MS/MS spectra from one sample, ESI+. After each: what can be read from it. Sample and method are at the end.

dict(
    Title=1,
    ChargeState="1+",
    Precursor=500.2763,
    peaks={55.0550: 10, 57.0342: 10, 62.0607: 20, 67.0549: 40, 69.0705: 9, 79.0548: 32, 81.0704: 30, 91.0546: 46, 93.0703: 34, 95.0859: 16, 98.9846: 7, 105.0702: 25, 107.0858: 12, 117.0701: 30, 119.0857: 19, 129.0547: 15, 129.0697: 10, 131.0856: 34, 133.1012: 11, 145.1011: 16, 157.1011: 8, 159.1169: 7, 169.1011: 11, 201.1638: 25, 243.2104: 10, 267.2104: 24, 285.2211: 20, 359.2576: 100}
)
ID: Assigned ions: 359.2576 C23H35O3+, 131.0856 C10H11+, 93.0703 C7H9+, 91.0546 C7H7+, 79.0548 C6H7+, 67.0549 C5H7+. Fragments are those of a lysophosphatidylethanolamine. Mass fits LPE 20:5, C25H42NO7P, as [M+H]+. Double-bond position and branching are not determined. RT = 2.7 min

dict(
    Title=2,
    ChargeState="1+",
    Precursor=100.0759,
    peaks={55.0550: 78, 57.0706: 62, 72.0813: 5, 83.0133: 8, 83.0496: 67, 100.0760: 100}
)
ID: The ion is C5H10NO+. Confidence 1.00. RT = 2.7 min

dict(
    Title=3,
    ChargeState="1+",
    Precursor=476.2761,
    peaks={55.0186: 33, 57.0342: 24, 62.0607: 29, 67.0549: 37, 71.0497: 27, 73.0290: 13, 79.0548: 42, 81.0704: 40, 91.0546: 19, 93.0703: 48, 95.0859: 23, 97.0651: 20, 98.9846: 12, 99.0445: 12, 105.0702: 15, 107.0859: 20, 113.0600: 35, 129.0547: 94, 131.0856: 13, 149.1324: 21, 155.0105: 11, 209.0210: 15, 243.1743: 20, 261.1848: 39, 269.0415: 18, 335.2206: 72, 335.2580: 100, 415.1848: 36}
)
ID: Fragments: 335.2580 C21H35O3+, 335.2206 C20H31O4+, 129.0547 C6H9O3+. [M+H]+ of LPE 18:3, C23H42NO7P (rule-based lipid annotation). Double-bond position and branching are not determined. RT = 2.7 min

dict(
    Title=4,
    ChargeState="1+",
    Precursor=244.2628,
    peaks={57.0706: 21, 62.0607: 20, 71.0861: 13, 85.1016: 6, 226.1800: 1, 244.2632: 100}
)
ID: Assigned ions: 85.1016 C6H13+, 71.0861 C5H11+, 62.0607 C2H8NO+, 57.0706 C4H9+. The ion is C15H34NO+. Confidence 1.00. RT = 2.7 min

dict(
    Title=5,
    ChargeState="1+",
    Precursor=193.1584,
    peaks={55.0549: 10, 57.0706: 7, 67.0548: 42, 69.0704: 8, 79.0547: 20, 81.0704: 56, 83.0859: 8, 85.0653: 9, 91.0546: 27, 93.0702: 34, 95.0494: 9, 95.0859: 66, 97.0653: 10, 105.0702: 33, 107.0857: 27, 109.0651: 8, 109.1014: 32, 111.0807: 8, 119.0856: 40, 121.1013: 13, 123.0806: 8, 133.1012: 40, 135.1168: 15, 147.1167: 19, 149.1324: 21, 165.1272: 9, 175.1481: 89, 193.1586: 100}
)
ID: Peaks explained: 175.1481 C13H19+, 95.0859 C7H11+, 81.0704 C6H9+, 67.0548 C5H7+. Level 3: related to the [M+H-2H2O]+ ion of 12-Hydroxy lauric acid, O=C(O)CCCCCCCCCCCO, with +C (+12.0000 Da). 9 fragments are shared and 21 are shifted. Ion formula C13H21O+. The scaffold is a hypothesis. RT = 2.7 min

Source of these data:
Sample origin: Golden Syrian hamster
Acquired on: Q Exactive Plus
This injection: treatment: no antibiotics; method: C8 column, positive mode, Q Exactive Plus; material: spleen; health: uninfected
Dataset: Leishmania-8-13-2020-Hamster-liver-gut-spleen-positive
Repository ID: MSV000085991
